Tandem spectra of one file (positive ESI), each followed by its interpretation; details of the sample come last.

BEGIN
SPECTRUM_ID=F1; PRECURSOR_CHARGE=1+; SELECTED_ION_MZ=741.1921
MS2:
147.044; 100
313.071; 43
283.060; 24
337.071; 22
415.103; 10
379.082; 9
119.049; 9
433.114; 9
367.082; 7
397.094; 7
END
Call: No confident match or formula. It comes off at 162 s.

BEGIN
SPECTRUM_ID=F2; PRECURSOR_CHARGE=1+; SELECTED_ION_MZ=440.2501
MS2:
85.029; 100 [C4H5O2+]
97.029; 69 [C5H5O2+]
145.050; 50 [C6H9O4+]
129.127; 46 [C8H17O+]
111.117; 45 [C8H15+]
127.039; 45 [C6H7O3+]
115.039; 33 [C5H7O3+]
133.050; 31 [C5H9O4+]
141.127; 20 [C9H17O+]
291.179; 16 [C14H27O6+]
END
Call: Ion C19H38NO10+, likely [M+NH4]+ of C19H34O10; structure open. Class: Fatty Acyls. It comes off at 162 s.

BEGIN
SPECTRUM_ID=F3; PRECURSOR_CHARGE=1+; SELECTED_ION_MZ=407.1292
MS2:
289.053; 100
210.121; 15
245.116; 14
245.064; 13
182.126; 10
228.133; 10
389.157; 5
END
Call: Unassigned. It comes off at 165 s.

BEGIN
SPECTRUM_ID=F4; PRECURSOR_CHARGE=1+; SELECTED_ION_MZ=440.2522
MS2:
85.029; 100 [C4H5O2+]
97.028; 75 [C5H5O2+]
145.050; 75 [C6H9O4+]
127.039; 58 [C6H7O3+]
115.039; 41 [C5H7O3+]
133.050; 34 [C5H9O4+]
111.117; 27 [C8H15+]
129.127; 24 [C8H17O+]
163.060; 14 [C6H11O5+]
109.029; 12 [C6H5O2+]
END
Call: Ion C19H38NO10+, likely [M+NH4]+ of C19H34O10; structure open. It comes off at 166 s.

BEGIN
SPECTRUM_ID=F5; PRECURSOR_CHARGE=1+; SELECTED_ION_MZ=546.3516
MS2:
117.091; 100 [C6H13O2+]
367.269; 62 [C18H39O7+]
175.133; 45 [C9H19O3+]
233.175; 11 [C12H25O4+]
85.029; 11 [C4H5O2+]
115.075; 10 [C6H11O2+]
251.186; 9 [C12H27O5+]
349.203; 8
127.039; 5 [C6H7O3+]
END
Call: Ion C24H52NO12+, likely [M+NH4]+ of C24H48O12; structure open. It comes off at 169 s.
Possible structures for C24H48O12 [M+NH4]+ (probability): CC(CO)OCC(C)OCC(C)OCC(C)OCC(C)OCC(C)OC1OC(CO)C(O)C(O)C1O (in silico), p=0.08; CC(O)COC(C)COC(C)COC(C)COC(C)COC(C)COC1OC(CO)C(O)C(O)C1O (in silico), p=0.08; none of these, p=0.84

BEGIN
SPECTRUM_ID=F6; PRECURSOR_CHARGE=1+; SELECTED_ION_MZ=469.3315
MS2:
109.101; 100 [C8H13+]
469.329; 48 [C30H45O4+ precursor]
151.112; 45 [C10H15O+]
307.152; 44
107.086; 30 [C8H11+]
123.117; 29 [C9H15+]
159.117; 26 [C12H15+]
119.086; 23 [C9H11+]
171.117; 23 [C13H15+]
173.133; 22 [C13H17+]
END
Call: Ion formula C30H45O4+; adduct and structure open. Class: Prenol lipids. It comes off at 170 s.

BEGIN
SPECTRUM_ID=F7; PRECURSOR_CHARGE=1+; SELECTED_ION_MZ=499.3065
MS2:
111.081; 100 [C7H11O+]
113.096; 63 [C7H13O+]
481.296; 59 [C30H41O5+]
123.081; 59 [C8H11O+]
97.065; 44 [C6H9O+]
107.085; 44 [C8H11+]
165.092; 41 [C10H13O2+]
95.086; 40 [C7H11+]
135.080; 36 [C9H11O+]
499.305; 35 [C30H43O6+ precursor]
END
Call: Ion formula C30H43O6+; adduct and structure open. Class: Steroids and steroid derivatives. It comes off at 174 s.

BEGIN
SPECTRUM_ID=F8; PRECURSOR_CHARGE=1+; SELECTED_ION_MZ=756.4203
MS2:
113.096; 100 [C7H13O+]
499.306; 91 [C30H43O6+]
481.294; 61
111.080; 34 [C7H11O+]
95.086; 25 [C7H11+]
167.107; 23 [C10H15O2+]
184.073; 23 [C9H12O4+•]
187.112; 23 [C13H15O+]
463.284; 21
123.080; 19 [C8H11O+]
END
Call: Ion C38H62NO14+, likely [M+NH4]+ of C38H58O14; structure open. Class: Steroids and steroid derivatives. It comes off at 176 s.
Possible structures for C38H58O14 [M+NH4]+ (probability): CC(=O)OC(C)(C)CCC(=O)C(C)(O)C1C(O)CC2(C)C3C(O)C=C4C(CC(OC5OC(CO)C(O)C(O)C5O)C(=O)C4(C)C)C3(C)C(=O)CC12C (in silico), p=0.12; none of these, p=0.88

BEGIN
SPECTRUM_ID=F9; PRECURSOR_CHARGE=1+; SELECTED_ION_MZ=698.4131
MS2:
81.070; 100 [C6H9+]
465.300; 85
189.127; 78 [C13H17O+]
483.311; 66
147.117; 58 [C11H15+]
385.240; 49 [C24H33O4+]
367.226; 33 [C24H31O3+]
149.096; 32 [C10H13O+]
325.216; 31 [C22H29O2+]
171.117; 29 [C13H15+]
END
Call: Ion C36H60NO12+, likely [M+NH4]+ of C36H56O12; structure open. It comes off at 178 s.
Possible structures for C36H56O12 [M+NH4]+ (probability): CC(=CC1CC(C)(O)C2C(CC3(C)C4C(O)C=C5C(CC(OC6OC(CO)C(O)C(O)C6O)C(O)C5(C)C)C4(C)C(=O)CC23C)O1)CO, p=0.07; CC(C)(O)C=CC(O)C(C)(O)C1C(O)CC2(C)C3CC=C4C(CC(OC5OC(CO)C(O)C(O)C5O)C(=O)C4(C)C)C3(C)C(=O)CC12C (in silico), p=0.06; none of these, p=0.87

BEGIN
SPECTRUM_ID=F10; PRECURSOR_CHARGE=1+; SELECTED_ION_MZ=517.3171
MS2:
111.080; 100 [C7H11O+]
499.306; 81 [C30H43O6+]
481.295; 74 [C30H41O5+]
387.217; 45 [C23H31O5+]
139.075; 39 [C8H11O2+]
369.206; 38 [C23H29O4+]
123.081; 37 [C8H11O+]
165.091; 32 [C10H13O2+]
129.091; 30
283.170; 25
END
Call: [M+H]+ of C30H44O7. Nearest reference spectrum Cucurbitacin D, C12CC(O)C(=O)C(C)(C)C1=CCC1C2(C)C(=O)CC2(C)C(C(C)(O)C(=O)C=CC(C)(C)O)C(O)CC12C; the fit is partial, so an isomer is as likely. It comes off at 179 s.

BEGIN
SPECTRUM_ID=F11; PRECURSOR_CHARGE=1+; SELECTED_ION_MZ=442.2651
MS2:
85.029; 100 [C4H5O2+]
145.050; 66 [C6H9O4+]
97.028; 59 [C5H5O2+]
127.039; 50 [C6H7O3+]
115.039; 32 [C5H7O3+]
133.050; 32 [C5H9O4+]
163.060; 14 [C6H11O5+]
245.117; 10
109.029; 10 [C6H5O2+]
241.070; 8 [C11H13O6+]
END
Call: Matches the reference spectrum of 2-octoxy-6-[[(2S,3R,4S,5R)-3,4,5-trihydroxyoxan-2-yl]oxymethyl]oxane-3,4,5-triol. Formula C19H36O10, ion [M+NH4]+, structure C1(O)C(O)COC(OCC2OC(OCCCCCCCC)C(O)C(O)C2O)C1O. Stereochemistry is not determined. It comes off at 179 s.

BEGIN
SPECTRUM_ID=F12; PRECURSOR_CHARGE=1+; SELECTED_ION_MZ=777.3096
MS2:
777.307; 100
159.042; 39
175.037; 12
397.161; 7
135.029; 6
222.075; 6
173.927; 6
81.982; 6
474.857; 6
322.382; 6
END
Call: Not annotated. It comes off at 179 s.

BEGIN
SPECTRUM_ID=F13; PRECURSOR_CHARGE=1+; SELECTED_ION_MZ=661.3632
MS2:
111.081; 100 [C7H11O+]
139.075; 38 [C8H11O2+]
189.127; 26 [C13H17O+]
165.091; 19 [C10H13O2+]
481.294; 18 [C30H41O5+]
135.081; 16 [C9H11O+]
123.081; 8 [C8H11O+]
463.289; 7 [C23H43O9+]
149.097; 7 [C10H13O+]
187.112; 7 [C13H15O+]
END
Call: Ion formula C36H53O11+; adduct and structure open. It comes off at 179 s.

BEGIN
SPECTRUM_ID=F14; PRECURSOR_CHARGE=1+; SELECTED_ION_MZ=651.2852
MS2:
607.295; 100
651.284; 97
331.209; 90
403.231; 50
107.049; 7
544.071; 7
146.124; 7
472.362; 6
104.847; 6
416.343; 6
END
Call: Unassigned. It comes off at 179 s.

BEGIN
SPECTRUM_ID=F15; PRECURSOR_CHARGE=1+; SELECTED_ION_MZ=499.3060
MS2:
111.080; 100 [C7H11O+]
369.206; 44 [C23H29O4+]
139.075; 38 [C8H11O2+]
481.295; 37 [C30H41O5+]
387.217; 33 [C23H31O5+]
165.091; 29 [C10H13O2+]
499.306; 27 [C30H43O6+ precursor]
183.117; 26 [C14H15+]
123.080; 26 [C8H11O+]
135.080; 21 [C9H11O+]
END
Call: Ion formula C30H43O6+; adduct and structure open. It comes off at 180 s.

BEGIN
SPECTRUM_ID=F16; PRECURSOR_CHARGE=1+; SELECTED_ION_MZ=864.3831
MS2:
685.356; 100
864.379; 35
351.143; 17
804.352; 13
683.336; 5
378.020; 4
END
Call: Unknown. It comes off at 181 s.

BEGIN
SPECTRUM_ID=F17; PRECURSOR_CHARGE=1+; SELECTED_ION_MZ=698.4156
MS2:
385.238; 100 [C24H33O4+]
367.228; 42 [C24H31O3+]
325.216; 41 [C22H29O2+]
343.228; 34 [C22H31O3+]
189.127; 32 [C13H17O+]
483.310; 28
403.248; 26 [C24H35O5+]
307.206; 25 [C22H27O+]
147.117; 24 [C11H15+]
135.080; 22 [C9H11O+]
END
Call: Ion C36H60NO12+, likely [M+NH4]+ of C36H56O12; structure open. It comes off at 182 s.
Possible structures for C36H56O12 [M+NH4]+ (probability): CC(C)(O)C=CC(O)C(C)(O)C1C(O)CC2(C)C3CC=C4C(CC(OC5OC(CO)C(O)C(O)C5O)C(=O)C4(C)C)C3(C)C(=O)CC12C (in silico), p=0.11; CC1(C)C(=O)C(OC2OC(CO)C(O)C(O)C2O)CC2C1=CCC1C2(C)C(=O)CC2(C)C(C3(C)OC(C(C)(C)O)CC3O)C(O)CC12C, p=0.06; CC(=CC1CC(C)(O)C2C(CC3(C)C4C(O)C=C5C(CC(OC6OC(CO)C(O)C(O)C6O)C(O)C5(C)C)C4(C)C(=O)CC23C)O1)CO, p=0.04; none of these, p=0.79

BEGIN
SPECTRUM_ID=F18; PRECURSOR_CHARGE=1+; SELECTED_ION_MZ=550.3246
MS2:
93.070; 100 [C7H9+]
109.101; 84 [C8H13+]
203.180; 74 [C15H23+]
147.117; 74 [C11H15+]
135.117; 65 [C10H15+]
105.070; 52 [C8H9+]
95.086; 51 [C7H11+]
121.101; 48 [C9H13+]
107.086; 47 [C8H11+]
119.086; 41 [C9H11+]
END
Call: Ion C26H48NO11+, likely [M+NH4]+ of C26H44O11; structure open. It comes off at 188 s.

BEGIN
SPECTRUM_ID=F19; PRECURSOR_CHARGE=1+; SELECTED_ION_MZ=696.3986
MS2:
111.081; 100 [C7H11O+]
481.295; 96
499.306; 78 [C30H43O6+]
139.075; 53 [C8H11O2+]
113.060; 52 [C6H9O2+]
123.080; 46 [C8H11O+]
189.127; 40 [C13H17O+]
165.091; 39
95.049; 37 [C6H7O+]
463.285; 32
END
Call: [M+NH4]+ of C36H54O12. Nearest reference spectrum arvenin III, CC(C)(O)C=CC(=O)C(C)(O)C1C(O)CC2(C)C3CC=C4C(CC(OC5OC(CO)C(O)C(O)C5O)C(=O)C4(C)C)C3(C)C(=O)CC12C; the fit is partial, so an isomer is as likely. It comes off at 191 s.

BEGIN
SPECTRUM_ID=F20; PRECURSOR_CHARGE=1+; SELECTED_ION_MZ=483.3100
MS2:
483.306; 100 [C30H43O5+ precursor]
123.081; 46 [C8H11O+]
147.117; 41 [C11H15+]
189.128; 35 [C13H17O+]
465.298; 33 [C30H41O4+]
145.102; 27 [C11H13+]
95.049; 26 [C6H7O+]
107.086; 25 [C8H11+]
423.288; 22 [C28H39O3+]
197.134; 21 [C15H17+]
END
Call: Level 3: related to the [M+H-2H2O]+ ion of Cucurbitacin D, CC(C)(O)C=CC(=O)C(C)(O)C1C(O)CC2(C)C3CC=C4C(CC(O)C(=O)C4(C)C)C3(C)C(=O)CC12C, with +H2 (+2.0157 Da). (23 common, 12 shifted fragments) That gives C30H43O5+. Treat the relationship as a lead only. It comes off at 192 s.

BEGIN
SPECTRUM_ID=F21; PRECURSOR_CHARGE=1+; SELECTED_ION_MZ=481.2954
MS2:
481.295; 100 [C30H41O5+ precursor]
95.049; 69 [C6H7O+]
123.080; 35 [C8H11O+]
189.127; 33 [C13H17O+]
139.075; 31 [C8H11O2+]
97.065; 28 [C6H9O+]
147.117; 26 [C11H15+]
463.285; 22 [C30H39O4+]
145.101; 18 [C11H13+]
159.117; 18 [C12H15+]
END
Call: Ion formula C30H41O5+; adduct and structure open. May be an in-source fragment. Co-elutes with F19, which gives this ion as a fragment: possibly formed in the source. It comes off at 192 s.

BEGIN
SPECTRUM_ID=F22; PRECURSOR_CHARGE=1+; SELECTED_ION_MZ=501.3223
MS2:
189.128; 100 [C13H17O+]
147.117; 96 [C11H15+]
145.101; 52 [C11H13+]
465.300; 45 [C30H41O4+]
483.311; 37 [C30H43O5+]
159.117; 37 [C12H15+]
171.117; 33 [C13H15+]
105.070; 32 [C8H9+]
175.112; 32 [C12H15O+]
149.096; 32 [C10H13O+]
END
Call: Ion formula C30H45O6+; adduct and structure open. It comes off at 199 s.

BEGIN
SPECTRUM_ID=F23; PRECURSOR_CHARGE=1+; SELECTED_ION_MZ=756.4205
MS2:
481.295; 100
463.284; 38
499.305; 28 [C30H43O6+]
111.080; 18 [C7H11O+]
97.065; 18 [C6H9O+]
95.049; 17 [C6H7O+]
161.097; 17 [C11H13O+]
189.127; 16 [C13H17O+]
171.117; 11 [C13H15+]
175.112; 11 [C12H15O+]
END
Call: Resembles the [M+NH4]+ spectrum of Cucurbitacin B 2-O-beta-D-glucoside (CC(=O)OC(C)(C)C=CC(=O)C(C)(O)C1C(O)CC2(C)C3CC=C4C(CC(OC5OC(CO)C(O)C(O)C5O)C(=O)C4(C)C)C3(C)C(=O)CC12C, m/z 738.4059); the precursor differs by +H2O. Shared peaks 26, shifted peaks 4. That gives C38H62NO14+. The link is tentative. It comes off at 201 s.

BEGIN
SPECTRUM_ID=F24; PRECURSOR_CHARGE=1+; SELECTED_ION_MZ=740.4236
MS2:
483.311; 100 [C30H43O5+]
465.300; 44
137.096; 28 [C9H13O+]
95.049; 23 [C6H7O+]
97.065; 20 [C6H9O+]
501.321; 20 [C30H45O6+]
447.290; 19
111.081; 17 [C7H11O+]
161.096; 14 [C11H13O+]
147.117; 13 [C11H15+]
END
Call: Ion C38H62NO13+, likely [M+NH4]+ of C38H58O13; structure open. Class: Steroids and steroid derivatives. It comes off at 202 s.
Possible structures for C38H58O13 [M+NH4]+ (probability): CC(=O)OC(C)(C)C=CC(=O)C(C)(O)C1C(O)CC2(C)C3CC=C4C(CC(OC5OC(CO)C(O)C(O)C5O)C(O)C4(C)C)C3(C)C(=O)CC12C, p=0.20; none of these, p=0.80

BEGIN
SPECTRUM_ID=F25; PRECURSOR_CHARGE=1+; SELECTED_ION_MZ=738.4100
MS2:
481.295; 100 [C30H41O5+]
463.286; 42
95.049; 34 [C6H7O+]
97.065; 24 [C6H9O+]
111.081; 21 [C7H11O+]
161.096; 17 [C11H13O+]
189.128; 16 [C13H17O+]
499.306; 14
149.096; 12 [C10H13O+]
123.080; 10 [C8H11O+]
END
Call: C38H56O13, [M+NH4]+: Cucurbitacin B 2-O-beta-D-glucoside or an isomer (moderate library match). OCC1OC(OC2CC3C(=CCC4C3(C)C(=O)CC3(C)C(C(C)(O)C(=O)C=CC(C)(C)OC(C)=O)C(O)CC43C)C(C)(C)C2=O)C(O)C(O)C1O. It comes off at 205 s.

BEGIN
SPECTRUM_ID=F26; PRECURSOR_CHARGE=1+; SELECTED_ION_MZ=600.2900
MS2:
127.039; 100 [C6H7O3+]
85.029; 93 [C4H5O2+]
105.018; 69 [C3H5O4+]
109.029; 51 [C6H5O2+]
97.028; 45 [C5H5O2+]
145.050; 37 [C6H9O4+]
87.008; 31 [C3H3O3+]
231.050; 20 [C9H11O7+]
159.029; 20 [C6H7O5+]
99.044; 17 [C5H7O2+]
END
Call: Ion C25H46NO15+, likely [M+NH4]+ of C25H42O15; structure open. It comes off at 206 s.

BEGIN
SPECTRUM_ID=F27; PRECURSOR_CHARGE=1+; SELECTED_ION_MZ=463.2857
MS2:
95.049; 100 [C6H7O+]
463.285; 76 [C30H39O4+ precursor]
161.096; 47 [C11H13O+]
187.112; 34 [C13H15O+]
159.117; 30 [C12H15+]
133.101; 26 [C10H13+]
145.101; 22 [C11H13+]
135.081; 22 [C9H11O+]
189.127; 21 [C13H17O+]
105.070; 21 [C8H9+]
END
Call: Ion formula C30H39O4+; adduct and structure open. It comes off at 207 s.

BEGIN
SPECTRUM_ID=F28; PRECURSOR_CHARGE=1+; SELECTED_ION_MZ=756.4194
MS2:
481.295; 100
463.283; 43
499.306; 30 [C30H43O6+]
97.065; 17 [C6H9O+]
95.049; 16 [C6H7O+]
189.128; 13 [C13H17O+]
161.096; 12 [C11H13O+]
111.080; 12 [C7H11O+]
184.073; 7
159.117; 6 [C12H15+]
END
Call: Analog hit: Cucurbitacin B 2-O-beta-D-glucoside | CC(=O)OC(C)(C)C=CC(=O)C(C)(O)C1C(O)CC2(C)C3CC=C4C(CC(OC5OC(CO)C(O)C(O)C5O)C(=O)C4(C)C)C3(C)C(=O)CC12C | [M+NH4]+ | delta +18.0106 | +H2O. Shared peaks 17, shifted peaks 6. Ion formula C38H62NO14+. Treat the relationship as a lead only. It comes off at 207 s.

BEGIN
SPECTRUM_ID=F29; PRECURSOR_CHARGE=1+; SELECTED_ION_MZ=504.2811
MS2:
93.070; 100 [C7H9+]
109.101; 71 [C8H13+]
135.117; 59 [C10H15+]
147.117; 58 [C11H15+]
203.180; 44 [C15H23+]
107.086; 44 [C8H11+]
95.086; 43 [C7H11+]
81.070; 37 [C6H9+]
105.070; 36 [C8H9+]
121.101; 34 [C9H13+]
END
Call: Ion C24H42NO10+, likely [M+NH4]+ of C24H38O10; structure open. It comes off at 209 s.

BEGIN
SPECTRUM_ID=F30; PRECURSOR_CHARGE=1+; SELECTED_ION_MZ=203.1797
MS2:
203.180; 100 [C15H23+ precursor]
147.117; 71 [C11H15+]
109.101; 70 [C8H13+]
95.086; 50 [C7H11+]
105.070; 37 [C8H9+]
81.070; 32 [C6H9+]
119.086; 32 [C9H11+]
133.101; 29 [C10H13+]
121.101; 28 [C9H13+]
107.086; 22 [C8H11+]
END
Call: Ion formula C15H23+; adduct and structure open. It comes off at 210 s.

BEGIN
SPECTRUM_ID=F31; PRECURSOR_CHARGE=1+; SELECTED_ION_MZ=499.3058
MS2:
95.049; 100 [C6H7O+]
97.065; 100 [C6H9O+]
161.096; 74 [C11H13O+]
111.081; 73 [C7H11O+]
481.297; 65 [C30H41O5+]
189.128; 59 [C13H17O+]
159.117; 48 [C12H15+]
147.117; 44 [C11H15+]
463.285; 43 [C30H39O4+]
145.101; 40 [C11H13+]
END
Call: Ion formula C30H43O6+; adduct and structure open. It comes off at 210 s.

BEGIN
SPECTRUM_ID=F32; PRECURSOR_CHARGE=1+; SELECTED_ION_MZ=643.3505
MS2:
95.049; 100 [C6H7O+]
135.081; 66 [C9H11O+]
161.097; 53 [C11H13O+]
97.065; 48 [C6H9O+]
175.112; 41 [C12H15O+]
111.081; 34 [C7H11O+]
625.336; 32 [C36H49O9+]
149.096; 32 [C10H13O+]
133.101; 31 [C10H13+]
171.117; 27 [C13H15+]
END
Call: Ion formula C36H51O10+; adduct and structure open. Class: Steroids and steroid derivatives. It comes off at 211 s.

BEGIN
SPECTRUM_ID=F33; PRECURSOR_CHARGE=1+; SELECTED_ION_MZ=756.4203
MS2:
481.296; 100
463.285; 40
499.305; 31 [C30H43O6+]
95.049; 20 [C6H7O+]
97.065; 16 [C6H9O+]
189.128; 16 [C13H17O+]
161.097; 14 [C11H13O+]
111.080; 11 [C7H11O+]
151.112; 10 [C10H15O+]
159.117; 10 [C12H15+]
END
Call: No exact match. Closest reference: Cucurbitacin B 2-O-beta-D-glucoside, CC(=O)OC(C)(C)C=CC(=O)C(C)(O)C1C(O)CC2(C)C3CC=C4C(CC(OC5OC(CO)C(O)C(O)C5O)C(=O)C4(C)C)C3(C)C(=O)CC12C ([M+NH4]+ 738.4059), shifted by +18.0106 (+H2O). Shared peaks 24, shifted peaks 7. That gives C38H62NO14+. The link is tentative. It comes off at 212 s.

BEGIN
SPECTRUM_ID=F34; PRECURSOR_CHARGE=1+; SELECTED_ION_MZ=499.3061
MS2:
97.065; 100 [C6H9O+]
95.049; 96 [C6H7O+]
161.096; 71 [C11H13O+]
111.081; 64 [C7H11O+]
189.128; 55 [C13H17O+]
481.298; 54 [C30H41O5+]
133.101; 45 [C10H13+]
105.070; 40 [C8H9+]
123.080; 36 [C8H11O+]
147.117; 36 [C11H15+]
END
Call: Ion formula C30H43O6+; adduct and structure open. It comes off at 212 s.

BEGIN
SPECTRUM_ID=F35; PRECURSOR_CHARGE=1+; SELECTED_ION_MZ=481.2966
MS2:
481.296; 100 [C30H41O5+ precursor]
95.049; 71 [C6H7O+]
189.128; 27 [C13H17O+]
147.117; 26 [C11H15+]
171.117; 23 [C13H15+]
463.284; 22 [C30H39O4+]
159.117; 21 [C12H15+]
145.101; 19 [C11H13+]
97.065; 19 [C6H9O+]
105.070; 18 [C8H9+]
END
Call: Ion formula C30H41O5+; adduct and structure open. It comes off at 215 s.

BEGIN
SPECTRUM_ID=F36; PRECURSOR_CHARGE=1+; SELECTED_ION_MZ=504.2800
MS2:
203.180; 100 [C15H23+]
147.117; 97 [C11H15+]
109.101; 93 [C8H13+]
95.086; 87 [C7H11+]
107.086; 69 [C8H11+]
119.086; 56 [C9H11+]
133.101; 55 [C10H13+]
105.070; 55 [C8H9+]
93.070; 47 [C7H9+]
81.070; 45 [C6H9+]
END
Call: Ion C24H42NO10+, likely [M+NH4]+ of C24H38O10; structure open. It comes off at 218 s.

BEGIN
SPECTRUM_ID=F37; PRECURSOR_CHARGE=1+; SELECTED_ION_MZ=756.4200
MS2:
481.295; 100
463.285; 38
499.306; 26 [C30H43O6+]
95.049; 20 [C6H7O+]
97.065; 17 [C6H9O+]
161.096; 14 [C11H13O+]
189.128; 13 [C13H17O+]
111.081; 9 [C7H11O+]
147.117; 7 [C11H15+]
445.274; 7
END
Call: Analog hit: Cucurbitacin B 2-O-beta-D-glucoside | CC(=O)OC(C)(C)C=CC(=O)C(C)(O)C1C(O)CC2(C)C3CC=C4C(CC(OC5OC(CO)C(O)C(O)C5O)C(=O)C4(C)C)C3(C)C(=O)CC12C | [M+NH4]+ | delta +18.0106 | +H2O. (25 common, 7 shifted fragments) That gives C38H62NO14+. Treat the relationship as a lead only. It comes off at 218 s.

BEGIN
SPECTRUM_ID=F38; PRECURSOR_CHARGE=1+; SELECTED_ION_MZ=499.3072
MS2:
95.049; 100 [C6H7O+]
97.065; 87 [C6H9O+]
161.096; 67 [C11H13O+]
111.081; 56 [C7H11O+]
481.297; 52 [C30H41O5+]
189.128; 46 [C13H17O+]
463.284; 37 [C30H39O4+]
145.101; 37 [C11H13+]
159.117; 36 [C12H15+]
147.117; 35 [C11H15+]
END
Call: Ion formula C30H43O6+; adduct and structure open. It comes off at 218 s.

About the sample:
Source: Cucumis melo
Acquired on: Q Exactive
Sample metadata: treatment: Pseudomonas 1606 and 3610 together; material: root
Data set: bacterized plants
